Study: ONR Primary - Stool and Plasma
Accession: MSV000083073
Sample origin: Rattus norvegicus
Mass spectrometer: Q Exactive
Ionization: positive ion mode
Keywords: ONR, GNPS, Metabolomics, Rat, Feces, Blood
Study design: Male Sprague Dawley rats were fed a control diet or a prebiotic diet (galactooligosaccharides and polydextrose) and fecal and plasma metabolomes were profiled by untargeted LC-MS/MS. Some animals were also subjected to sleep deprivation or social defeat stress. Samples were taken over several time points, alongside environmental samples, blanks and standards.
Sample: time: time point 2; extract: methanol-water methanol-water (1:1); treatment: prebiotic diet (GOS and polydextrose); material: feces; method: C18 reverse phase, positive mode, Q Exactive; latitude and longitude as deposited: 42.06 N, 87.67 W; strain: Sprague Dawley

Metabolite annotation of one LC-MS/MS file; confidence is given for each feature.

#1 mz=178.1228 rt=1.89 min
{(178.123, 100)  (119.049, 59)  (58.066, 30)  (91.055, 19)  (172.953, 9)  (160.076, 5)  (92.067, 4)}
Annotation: Main product ions: 119.049 C8H7O+, 91.055 C7H7+, 58.066 C3H8N+. The ion is C11H16NO+. (p = 1.00).
Chance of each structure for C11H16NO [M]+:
  (3-formylphenyl)methyl-trimethylazanium, C[N+](C)(C)Cc1cccc(C=O)c1, p=0.34
  (2-formylphenyl)methyl-trimethylazanium, C[N+](C)(C)Cc1ccccc1C=O, p=0.27
  trimethyl(phenacyl)azanium, C[N+](C)(C)CC(=O)c1ccccc1, p=0.16
  (4-formylphenyl)methyl-trimethylazanium, C[N+](C)(C)Cc1ccc(C=O)cc1, p=0.04
  not listed, p=0.19

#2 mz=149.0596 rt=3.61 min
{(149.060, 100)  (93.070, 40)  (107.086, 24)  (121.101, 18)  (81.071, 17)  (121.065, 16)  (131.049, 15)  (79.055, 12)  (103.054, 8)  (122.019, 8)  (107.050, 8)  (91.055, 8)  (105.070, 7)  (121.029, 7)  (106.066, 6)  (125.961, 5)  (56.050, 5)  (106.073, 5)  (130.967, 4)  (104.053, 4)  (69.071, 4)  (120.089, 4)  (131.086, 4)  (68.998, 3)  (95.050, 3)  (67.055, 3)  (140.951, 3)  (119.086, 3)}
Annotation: The ion is C9H9O2+. (p = 1.00)

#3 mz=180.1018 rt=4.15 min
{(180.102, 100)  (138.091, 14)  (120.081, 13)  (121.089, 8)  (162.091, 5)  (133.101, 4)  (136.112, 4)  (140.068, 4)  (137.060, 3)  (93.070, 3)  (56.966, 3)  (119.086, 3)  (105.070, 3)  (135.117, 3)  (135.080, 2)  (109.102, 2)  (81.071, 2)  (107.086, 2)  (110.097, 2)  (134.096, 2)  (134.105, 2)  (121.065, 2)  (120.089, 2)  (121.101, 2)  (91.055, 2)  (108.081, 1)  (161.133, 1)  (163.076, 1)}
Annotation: The ion is C10H14NO2+. (p = 0.94)

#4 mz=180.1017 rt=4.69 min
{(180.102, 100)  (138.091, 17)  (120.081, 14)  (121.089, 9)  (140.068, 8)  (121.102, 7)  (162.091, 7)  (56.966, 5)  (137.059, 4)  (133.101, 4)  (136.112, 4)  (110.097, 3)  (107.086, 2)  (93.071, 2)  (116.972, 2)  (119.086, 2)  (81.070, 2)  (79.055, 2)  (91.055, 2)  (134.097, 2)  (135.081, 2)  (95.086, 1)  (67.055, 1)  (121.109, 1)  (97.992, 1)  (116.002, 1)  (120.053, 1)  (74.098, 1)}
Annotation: The ion is C10H14NO2+. (p = 0.99)

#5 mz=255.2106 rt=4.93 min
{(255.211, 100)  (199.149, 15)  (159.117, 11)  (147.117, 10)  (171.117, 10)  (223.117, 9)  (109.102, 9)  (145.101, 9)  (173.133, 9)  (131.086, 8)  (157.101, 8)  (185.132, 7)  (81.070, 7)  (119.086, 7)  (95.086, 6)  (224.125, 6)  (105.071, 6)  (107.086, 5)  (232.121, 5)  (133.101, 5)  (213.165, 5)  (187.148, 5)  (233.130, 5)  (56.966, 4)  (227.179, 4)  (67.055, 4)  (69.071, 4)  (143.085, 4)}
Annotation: Assigned ions: 199.149 C15H19+, 159.117 C12H15+. The ion is C19H27+. (p = 0.98)

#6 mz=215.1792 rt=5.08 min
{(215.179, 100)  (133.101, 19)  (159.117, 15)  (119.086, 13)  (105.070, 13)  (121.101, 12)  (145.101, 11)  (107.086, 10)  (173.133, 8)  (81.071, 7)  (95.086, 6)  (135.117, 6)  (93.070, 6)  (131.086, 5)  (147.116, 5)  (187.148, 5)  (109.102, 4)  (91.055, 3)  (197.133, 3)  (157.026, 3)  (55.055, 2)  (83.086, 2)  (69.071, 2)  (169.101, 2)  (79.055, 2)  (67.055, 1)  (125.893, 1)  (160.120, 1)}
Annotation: The ion is C16H23+. Possibly formed in the source. (p = 1.00)

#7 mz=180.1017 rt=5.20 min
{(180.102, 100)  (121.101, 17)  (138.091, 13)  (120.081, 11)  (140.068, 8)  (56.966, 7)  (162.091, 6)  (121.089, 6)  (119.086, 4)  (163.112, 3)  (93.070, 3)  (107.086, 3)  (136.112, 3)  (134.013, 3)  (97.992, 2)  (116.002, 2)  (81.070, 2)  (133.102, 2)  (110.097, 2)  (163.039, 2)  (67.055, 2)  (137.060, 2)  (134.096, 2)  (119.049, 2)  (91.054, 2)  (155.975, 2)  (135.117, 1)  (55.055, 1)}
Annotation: The ion is C10H14NO2+. (p = 0.99)

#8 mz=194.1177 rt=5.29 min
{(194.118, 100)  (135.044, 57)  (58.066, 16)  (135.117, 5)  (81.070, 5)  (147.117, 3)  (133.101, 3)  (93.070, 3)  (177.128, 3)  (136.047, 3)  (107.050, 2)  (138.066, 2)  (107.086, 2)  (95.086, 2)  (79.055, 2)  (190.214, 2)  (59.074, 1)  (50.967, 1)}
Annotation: The ion is C11H16NO2+. (p = 1.00).
Chance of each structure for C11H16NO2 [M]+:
  (4-carboxyphenyl)methyl-trimethylazanium, C[N+](C)(C)Cc1ccc(C(=O)O)cc1, p=0.30
  not listed, p=0.70

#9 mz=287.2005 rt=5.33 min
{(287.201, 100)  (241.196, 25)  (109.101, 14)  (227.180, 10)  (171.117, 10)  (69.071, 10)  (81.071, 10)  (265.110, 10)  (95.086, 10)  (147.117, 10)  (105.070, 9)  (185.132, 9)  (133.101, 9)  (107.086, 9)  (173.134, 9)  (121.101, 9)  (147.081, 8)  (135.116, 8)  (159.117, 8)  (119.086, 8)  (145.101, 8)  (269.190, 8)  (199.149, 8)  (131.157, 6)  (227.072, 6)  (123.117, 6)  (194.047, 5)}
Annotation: The ion is C19H27O2+. (p = 1.00)

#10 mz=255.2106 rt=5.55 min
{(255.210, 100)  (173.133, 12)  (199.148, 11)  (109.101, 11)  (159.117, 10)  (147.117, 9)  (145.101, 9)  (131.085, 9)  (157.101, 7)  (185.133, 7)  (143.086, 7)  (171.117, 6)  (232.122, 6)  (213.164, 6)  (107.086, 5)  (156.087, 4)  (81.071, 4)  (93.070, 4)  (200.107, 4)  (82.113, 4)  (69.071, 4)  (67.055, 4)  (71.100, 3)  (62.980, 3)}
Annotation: The ion is C19H27+. (p = 1.00)

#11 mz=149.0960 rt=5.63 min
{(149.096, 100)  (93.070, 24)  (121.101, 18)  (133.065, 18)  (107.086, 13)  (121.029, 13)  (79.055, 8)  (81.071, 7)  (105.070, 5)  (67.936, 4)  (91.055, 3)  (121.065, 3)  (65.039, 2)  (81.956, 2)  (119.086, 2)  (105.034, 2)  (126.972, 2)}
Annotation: Fragment formulas: 133.065 C9H9O+, 121.101 C9H13+, 107.086 C8H11+, 93.070 C7H9+. The ion is C10H13O+. (p = 1.00)

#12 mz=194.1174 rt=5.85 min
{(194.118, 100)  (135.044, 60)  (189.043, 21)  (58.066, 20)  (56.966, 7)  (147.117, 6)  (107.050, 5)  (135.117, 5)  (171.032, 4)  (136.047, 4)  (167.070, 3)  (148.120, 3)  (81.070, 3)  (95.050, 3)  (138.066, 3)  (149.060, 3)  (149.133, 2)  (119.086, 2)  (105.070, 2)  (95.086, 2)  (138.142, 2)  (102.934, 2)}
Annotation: The ion is C11H16NO2+. (p = 1.00).
Chance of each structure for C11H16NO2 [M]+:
  (4-carboxyphenyl)methyl-trimethylazanium, C[N+](C)(C)Cc1ccc(C(=O)O)cc1, p=0.30
  not listed, p=0.70

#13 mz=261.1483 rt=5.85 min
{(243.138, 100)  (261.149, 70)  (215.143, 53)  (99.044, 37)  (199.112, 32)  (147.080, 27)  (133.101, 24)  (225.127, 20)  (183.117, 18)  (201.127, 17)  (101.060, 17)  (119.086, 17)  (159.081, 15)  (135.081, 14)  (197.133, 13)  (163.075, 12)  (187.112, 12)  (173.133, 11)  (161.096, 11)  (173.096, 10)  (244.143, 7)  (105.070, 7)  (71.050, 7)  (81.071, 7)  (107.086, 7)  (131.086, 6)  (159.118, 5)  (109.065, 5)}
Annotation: Peaks explained: 243.138 C16H19O2+, 215.143 C15H19O+, 199.112 C14H15O+, 147.080 C10H11O+, 133.101 C10H13+, 99.044 C5H7O2+. Ion C16H21O3+, likely [M+H]+ of C16H20O3; structure open. (p = 0.81).
Chance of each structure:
  CC(O)C=CC1C=CC(=O)C1=CCCCCCC(=O)O as [M+H-H2O]+, p=0.06
  CC=CCC1C=CC(=O)C1=CCC1CCCC(=O)O1 as [M+H]+, p=0.05
  not listed, p=0.89

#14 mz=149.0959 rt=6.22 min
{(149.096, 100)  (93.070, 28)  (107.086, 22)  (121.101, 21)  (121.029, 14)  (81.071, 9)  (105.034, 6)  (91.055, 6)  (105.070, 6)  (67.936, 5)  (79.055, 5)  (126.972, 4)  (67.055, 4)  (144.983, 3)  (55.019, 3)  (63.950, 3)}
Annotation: The ion is C10H13O+. (p = 1.00)

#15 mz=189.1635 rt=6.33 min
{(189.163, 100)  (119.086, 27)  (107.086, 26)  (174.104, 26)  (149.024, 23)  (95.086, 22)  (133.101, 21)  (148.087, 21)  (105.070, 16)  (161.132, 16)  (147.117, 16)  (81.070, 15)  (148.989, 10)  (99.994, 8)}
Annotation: The ion is C14H21+. (p = 1.00)

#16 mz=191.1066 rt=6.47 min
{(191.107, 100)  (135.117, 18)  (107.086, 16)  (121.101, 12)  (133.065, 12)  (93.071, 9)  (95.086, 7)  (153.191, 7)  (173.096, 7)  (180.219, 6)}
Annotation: The ion is C12H15O2+. (p = 1.00)

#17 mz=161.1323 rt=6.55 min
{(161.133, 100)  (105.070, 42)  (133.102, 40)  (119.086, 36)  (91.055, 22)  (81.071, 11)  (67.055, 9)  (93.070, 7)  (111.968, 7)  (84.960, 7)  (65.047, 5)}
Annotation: The ion is C12H17+. (p = 1.00)

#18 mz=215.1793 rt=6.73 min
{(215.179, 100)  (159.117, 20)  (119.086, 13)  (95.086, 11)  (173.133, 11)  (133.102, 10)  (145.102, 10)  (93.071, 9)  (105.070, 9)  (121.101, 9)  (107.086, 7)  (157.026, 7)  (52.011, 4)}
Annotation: The ion is C16H23+. (p = 1.00)

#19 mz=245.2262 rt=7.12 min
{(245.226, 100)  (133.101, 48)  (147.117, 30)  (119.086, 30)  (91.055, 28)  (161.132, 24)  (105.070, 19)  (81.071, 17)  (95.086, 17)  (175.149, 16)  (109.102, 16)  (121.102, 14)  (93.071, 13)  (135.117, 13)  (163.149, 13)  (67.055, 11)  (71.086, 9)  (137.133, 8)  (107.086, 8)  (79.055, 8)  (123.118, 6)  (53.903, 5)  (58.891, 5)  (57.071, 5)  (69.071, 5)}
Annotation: The ion is C18H29+. (p = 1.00)

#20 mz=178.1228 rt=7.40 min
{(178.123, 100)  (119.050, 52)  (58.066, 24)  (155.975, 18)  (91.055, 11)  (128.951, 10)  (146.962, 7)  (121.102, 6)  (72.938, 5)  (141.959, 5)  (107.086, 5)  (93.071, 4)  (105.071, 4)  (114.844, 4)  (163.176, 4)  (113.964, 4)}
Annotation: Peaks explained: 121.102 C9H13+, 119.050 C8H7O+, 91.055 C7H7+, 58.066 C3H8N+. The ion is C11H16NO+. (p = 1.00).
Chance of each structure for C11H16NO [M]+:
  (2-formylphenyl)methyl-trimethylazanium, C[N+](C)(C)Cc1ccccc1C=O, p=0.28
  trimethyl(phenacyl)azanium, C[N+](C)(C)CC(=O)c1ccccc1, p=0.17
  (3-formylphenyl)methyl-trimethylazanium, C[N+](C)(C)Cc1cccc(C=O)c1, p=0.11
  (4-formylphenyl)methyl-trimethylazanium, C[N+](C)(C)Cc1ccc(C=O)cc1, p=0.07
  not listed, p=0.37

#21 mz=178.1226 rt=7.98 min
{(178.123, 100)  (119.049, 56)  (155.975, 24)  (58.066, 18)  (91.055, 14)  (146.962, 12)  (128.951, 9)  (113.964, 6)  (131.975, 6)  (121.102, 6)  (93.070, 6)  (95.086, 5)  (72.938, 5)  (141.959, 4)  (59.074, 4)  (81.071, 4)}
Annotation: Main product ions: 121.102 C9H13+, 119.049 C8H7O+, 95.086 C7H11+, 93.070 C7H9+, 91.055 C7H7+, 58.066 C3H8N+. The ion is C11H16NO+. (p = 1.00).
Chance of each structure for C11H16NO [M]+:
  (2-formylphenyl)methyl-trimethylazanium, C[N+](C)(C)Cc1ccccc1C=O, p=0.28
  trimethyl(phenacyl)azanium, C[N+](C)(C)CC(=O)c1ccccc1, p=0.17
  (3-formylphenyl)methyl-trimethylazanium, C[N+](C)(C)Cc1cccc(C=O)c1, p=0.11
  (4-formylphenyl)methyl-trimethylazanium, C[N+](C)(C)Cc1ccc(C=O)cc1, p=0.07
  not listed, p=0.37

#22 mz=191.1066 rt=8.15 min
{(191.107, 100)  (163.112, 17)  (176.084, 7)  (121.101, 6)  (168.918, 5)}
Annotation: The ion is C12H15O2+. (p = 0.98).
Chance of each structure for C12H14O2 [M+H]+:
  4-methoxy-8a-methyl-2,3-dihydroazulen-1-one, COC1=C2CCC(=O)C2(C)C=CC=C1, p=0.12
  4,5,6,7-tetramethyl-1-benzofuran-3-one, Cc1c(C)c(C)c2c(c1C)OCC2=O, p=0.09
  3-acetyl-2,5,6-trimethylbenzaldehyde, CC(=O)c1cc(C)c(C)c(C=O)c1C, p=0.06
  not listed, p=0.73
